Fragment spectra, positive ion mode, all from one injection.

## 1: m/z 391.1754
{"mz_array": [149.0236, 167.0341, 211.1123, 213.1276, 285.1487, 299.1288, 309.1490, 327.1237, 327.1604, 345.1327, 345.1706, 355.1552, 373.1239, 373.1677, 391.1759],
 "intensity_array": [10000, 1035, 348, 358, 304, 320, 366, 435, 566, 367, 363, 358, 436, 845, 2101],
 "annotation": ["C8H5O3+", "C8H7O4+", "", "", "", "", "", "C19H19O5+", "C20H23O4+", "", "", "", "", "", "C21H27O7+ precursor"]}
Annotation: Composition C21H27O7+; not identified further. (p = 1.00). Observed at 6.3 min.

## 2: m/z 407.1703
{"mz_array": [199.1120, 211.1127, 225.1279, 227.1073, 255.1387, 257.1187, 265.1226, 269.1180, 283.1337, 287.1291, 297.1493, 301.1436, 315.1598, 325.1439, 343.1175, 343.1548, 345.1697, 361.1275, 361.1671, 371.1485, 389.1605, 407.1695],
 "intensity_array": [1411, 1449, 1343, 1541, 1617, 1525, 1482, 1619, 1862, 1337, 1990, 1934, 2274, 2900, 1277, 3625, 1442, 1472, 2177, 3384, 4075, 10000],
 "annotation": ["C14H15O+", "C15H15O+", "C16H17O+", "C15H15O2+", "C17H19O2+", "", "C18H17O2+", "C17H17O3+", "C18H19O3+", "C17H19O4+", "C19H21O3+", "C18H21O4+", "C19H23O4+", "C20H21O4+", "C19H19O6+", "C20H23O5+", "C20H25O5+", "C19H21O7+", "", "C21H23O6+", "C21H25O7+", "C21H27O8+ precursor"]}
Annotation: Ion C21H27O8+, likely [M+H]+ of C21H26O8; structure open. (p = 0.85). Observed at 6.3 min.

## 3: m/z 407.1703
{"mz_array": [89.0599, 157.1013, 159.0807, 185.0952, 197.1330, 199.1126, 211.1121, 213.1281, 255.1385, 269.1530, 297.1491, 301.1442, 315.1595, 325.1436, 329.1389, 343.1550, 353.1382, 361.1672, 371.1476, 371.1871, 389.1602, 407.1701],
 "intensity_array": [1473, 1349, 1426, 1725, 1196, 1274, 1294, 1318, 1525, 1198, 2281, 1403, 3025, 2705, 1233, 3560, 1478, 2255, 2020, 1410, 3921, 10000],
 "annotation": ["C4H9O2+", "C12H13+", "C11H11O+", "", "C15H17+", "C14H15O+", "C15H15O+", "C15H17O+", "C17H19O2+", "C18H21O2+", "C19H21O3+", "C18H21O4+", "C19H23O4+", "C20H21O4+", "C19H21O5+", "C20H23O5+", "C21H21O5+", "", "", "", "C21H25O7+", "C21H27O8+ precursor"]}
Annotation: Ion C21H27O8+, likely [M+H]+ of C21H26O8; structure open. (p = 0.85). Observed at 6.4 min.

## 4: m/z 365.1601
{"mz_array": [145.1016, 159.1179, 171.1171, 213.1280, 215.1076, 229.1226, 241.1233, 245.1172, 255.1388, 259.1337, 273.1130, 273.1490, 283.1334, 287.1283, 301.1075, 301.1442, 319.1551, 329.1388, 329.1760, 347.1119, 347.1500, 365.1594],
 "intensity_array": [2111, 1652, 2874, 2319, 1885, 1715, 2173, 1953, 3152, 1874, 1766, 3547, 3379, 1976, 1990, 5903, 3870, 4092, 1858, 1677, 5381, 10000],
 "annotation": ["C11H13+", "C12H15+", "C13H15+", "C15H17O+", "C14H15O2+", "C15H17O2+", "C16H17O2+", "C15H17O3+", "C17H19O2+", "C16H19O3+", "C16H17O4+", "C17H21O3+", "C18H19O3+", "C17H19O4+", "C17H17O5+", "C18H21O4+", "C18H23O5+", "C19H21O5+", "", "", "C19H23O6+", "C19H25O7+ precursor"]}
Annotation: Ion C19H25O7+, likely [M+H]+ of C19H24O7; structure open. (p = 0.89). Observed at 6.3 min.

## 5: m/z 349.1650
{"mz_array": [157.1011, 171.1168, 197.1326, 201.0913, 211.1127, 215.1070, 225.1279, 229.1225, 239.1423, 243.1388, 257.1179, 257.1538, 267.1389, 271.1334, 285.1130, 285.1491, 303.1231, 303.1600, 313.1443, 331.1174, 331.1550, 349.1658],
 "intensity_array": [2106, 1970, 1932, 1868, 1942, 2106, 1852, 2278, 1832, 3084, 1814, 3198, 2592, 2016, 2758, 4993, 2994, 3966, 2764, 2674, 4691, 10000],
 "annotation": ["C12H13+", "C13H15+", "C15H17+", "C13H13O2+", "C15H15O+", "C14H15O2+", "C16H17O+", "C15H17O2+", "C17H19O+", "C16H19O2+", "C16H17O3+", "C17H21O2+", "C18H19O2+", "C17H19O3+", "C17H17O4+", "C18H21O3+", "C17H19O5+", "C18H23O4+", "C19H21O4+", "", "C19H23O5+", "C19H25O6+ precursor"]}
Annotation: Ion C19H25O6+, likely [M+H]+ of C19H24O6; structure open. (p = 0.92). Observed at 6.4 min.

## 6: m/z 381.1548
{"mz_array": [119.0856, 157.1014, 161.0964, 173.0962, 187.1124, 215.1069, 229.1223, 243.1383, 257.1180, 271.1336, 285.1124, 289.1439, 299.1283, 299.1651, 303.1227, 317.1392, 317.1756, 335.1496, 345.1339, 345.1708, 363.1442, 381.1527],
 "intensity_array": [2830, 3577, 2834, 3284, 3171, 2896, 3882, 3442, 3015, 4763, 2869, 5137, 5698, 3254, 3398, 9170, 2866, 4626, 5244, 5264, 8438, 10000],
 "annotation": ["C9H11+", "C12H13+", "C11H13O+", "C12H13O+", "C13H15O+", "C14H15O2+", "C15H17O2+", "C16H19O2+", "C16H17O3+", "C17H19O3+", "C17H17O4+", "C17H21O4+", "C18H19O4+", "", "C17H19O5+", "C18H21O5+", "", "C18H23O6+", "C19H21O6+", "", "C19H23O7+", "C19H25O8+ precursor"]}
Annotation: Ion C19H25O8+, likely [M+H]+ of C19H24O8; structure open. (p = 0.95). Observed at 6.4 min.

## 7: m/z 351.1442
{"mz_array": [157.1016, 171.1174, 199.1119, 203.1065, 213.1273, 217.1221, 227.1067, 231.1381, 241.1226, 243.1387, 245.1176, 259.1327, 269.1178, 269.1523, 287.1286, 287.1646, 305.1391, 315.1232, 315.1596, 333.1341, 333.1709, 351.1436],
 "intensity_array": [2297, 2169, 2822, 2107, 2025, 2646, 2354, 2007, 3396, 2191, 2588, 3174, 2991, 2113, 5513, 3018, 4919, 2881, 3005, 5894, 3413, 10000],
 "annotation": ["C12H13+", "C13H15+", "C14H15O+", "C13H15O2+", "C15H17O+", "C14H17O2+", "C15H15O2+", "C15H19O2+", "C16H17O2+", "C16H19O2+", "C15H17O3+", "C16H19O3+", "C17H17O3+", "", "C17H19O4+", "", "C17H21O5+", "C18H19O5+", "", "C18H21O6+", "", "C18H23O7+ precursor"]}
Annotation: Composition C18H23O7+; not identified further. (p = 1.00). Observed at 6.4 min.

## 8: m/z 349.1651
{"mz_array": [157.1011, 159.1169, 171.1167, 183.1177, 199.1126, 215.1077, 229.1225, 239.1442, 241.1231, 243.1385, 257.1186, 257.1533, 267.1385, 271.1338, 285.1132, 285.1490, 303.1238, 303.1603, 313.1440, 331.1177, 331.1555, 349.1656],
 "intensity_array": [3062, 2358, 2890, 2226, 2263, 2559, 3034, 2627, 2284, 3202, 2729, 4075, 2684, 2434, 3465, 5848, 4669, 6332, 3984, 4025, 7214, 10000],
 "annotation": ["C12H13+", "C12H15+", "C13H15+", "C14H15+", "C14H15O+", "C14H15O2+", "C15H17O2+", "C17H19O+", "C16H17O2+", "C16H19O2+", "", "C17H21O2+", "C18H19O2+", "C17H19O3+", "C17H17O4+", "C18H21O3+", "C17H19O5+", "C18H23O4+", "C19H21O4+", "", "C19H23O5+", "C19H25O6+ precursor"]}
Annotation: Ion C19H25O6+, likely [M+H]+ of C19H24O6; structure open. (p = 0.91). Observed at 6.3 min.

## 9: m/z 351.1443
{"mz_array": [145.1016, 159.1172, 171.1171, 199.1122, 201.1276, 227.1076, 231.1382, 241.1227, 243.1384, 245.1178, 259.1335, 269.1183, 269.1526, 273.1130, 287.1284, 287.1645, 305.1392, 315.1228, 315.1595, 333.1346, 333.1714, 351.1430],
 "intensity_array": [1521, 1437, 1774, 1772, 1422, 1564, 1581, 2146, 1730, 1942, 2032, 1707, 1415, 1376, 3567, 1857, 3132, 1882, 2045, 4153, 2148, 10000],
 "annotation": ["C11H13+", "C12H15+", "C13H15+", "C14H15O+", "C14H17O+", "C15H15O2+", "C15H19O2+", "C16H17O2+", "C16H19O2+", "C15H17O3+", "C16H19O3+", "C17H17O3+", "", "C16H17O4+", "C17H19O4+", "", "C17H21O5+", "C18H19O5+", "", "C18H21O6+", "", "C18H23O7+ precursor"]}
Annotation: Composition C18H23O7+; not identified further. (p = 1.00). Observed at 6.3 min.

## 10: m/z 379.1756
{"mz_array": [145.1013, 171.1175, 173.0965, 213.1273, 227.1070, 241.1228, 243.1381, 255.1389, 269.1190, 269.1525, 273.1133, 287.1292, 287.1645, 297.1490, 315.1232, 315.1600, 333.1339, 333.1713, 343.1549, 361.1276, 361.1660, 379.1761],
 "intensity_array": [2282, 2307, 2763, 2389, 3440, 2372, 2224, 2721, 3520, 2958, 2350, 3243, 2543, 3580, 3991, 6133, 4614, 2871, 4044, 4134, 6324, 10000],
 "annotation": ["C11H13+", "C13H15+", "C12H13O+", "C15H17O+", "C15H15O2+", "C16H17O2+", "C16H19O2+", "C17H19O2+", "", "", "C16H17O4+", "C17H19O4+", "C18H23O3+", "C19H21O3+", "C18H19O5+", "C19H23O4+", "C18H21O6+", "C19H25O5+", "C20H23O5+", "", "C20H25O6+", "C20H27O7+ precursor"]}
Annotation: Ion C20H27O7+, likely [M+H]+ of C20H26O7; structure open. (p = 0.88). Observed at 6.3 min.

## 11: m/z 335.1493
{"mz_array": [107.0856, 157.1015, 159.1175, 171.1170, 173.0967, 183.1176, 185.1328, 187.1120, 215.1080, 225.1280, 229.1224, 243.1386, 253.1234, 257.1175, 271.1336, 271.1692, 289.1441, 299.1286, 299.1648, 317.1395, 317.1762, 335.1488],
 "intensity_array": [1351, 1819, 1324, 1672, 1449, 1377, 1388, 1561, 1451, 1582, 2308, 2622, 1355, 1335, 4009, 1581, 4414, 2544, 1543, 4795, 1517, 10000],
 "annotation": ["C8H11+", "C12H13+", "C12H15+", "C13H15+", "C12H13O+", "C14H15+", "C14H17+", "C13H15O+", "", "C16H17O+", "C15H17O2+", "C16H19O2+", "C17H17O2+", "C16H17O3+", "C17H19O3+", "", "C17H21O4+", "C18H19O4+", "", "C18H21O5+", "", "C18H23O6+ precursor"]}
Annotation: Composition C18H23O6+; not identified further. (p = 1.00). Observed at 6.4 min.

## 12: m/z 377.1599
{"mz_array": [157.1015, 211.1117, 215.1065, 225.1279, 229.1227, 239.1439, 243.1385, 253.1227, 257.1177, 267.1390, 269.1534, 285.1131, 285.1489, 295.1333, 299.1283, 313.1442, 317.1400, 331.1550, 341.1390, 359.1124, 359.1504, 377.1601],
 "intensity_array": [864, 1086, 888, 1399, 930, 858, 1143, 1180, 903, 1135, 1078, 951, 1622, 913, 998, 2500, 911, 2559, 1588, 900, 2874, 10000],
 "annotation": ["C12H13+", "C15H15O+", "C14H15O2+", "C16H17O+", "C15H17O2+", "C17H19O+", "C16H19O2+", "C17H17O2+", "C16H17O3+", "C18H19O2+", "C18H21O2+", "C17H17O4+", "C18H21O3+", "C19H19O3+", "C18H19O4+", "C19H21O4+", "C18H21O5+", "C19H23O5+", "C20H21O5+", "", "C20H23O6+", "C20H25O7+ precursor"]}
Annotation: Composition C20H25O7+; not identified further. (p = 1.00). Observed at 6.3 min.

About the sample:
Source given for the study: environmental samples
MS platform: Q Exactive
Extract: solid phase extraction (PPL), methanol
Material: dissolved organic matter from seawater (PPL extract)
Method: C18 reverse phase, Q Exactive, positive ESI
Data set: Lab ETNP 2017 and 2018
Tags: DOM, marine metabolomes
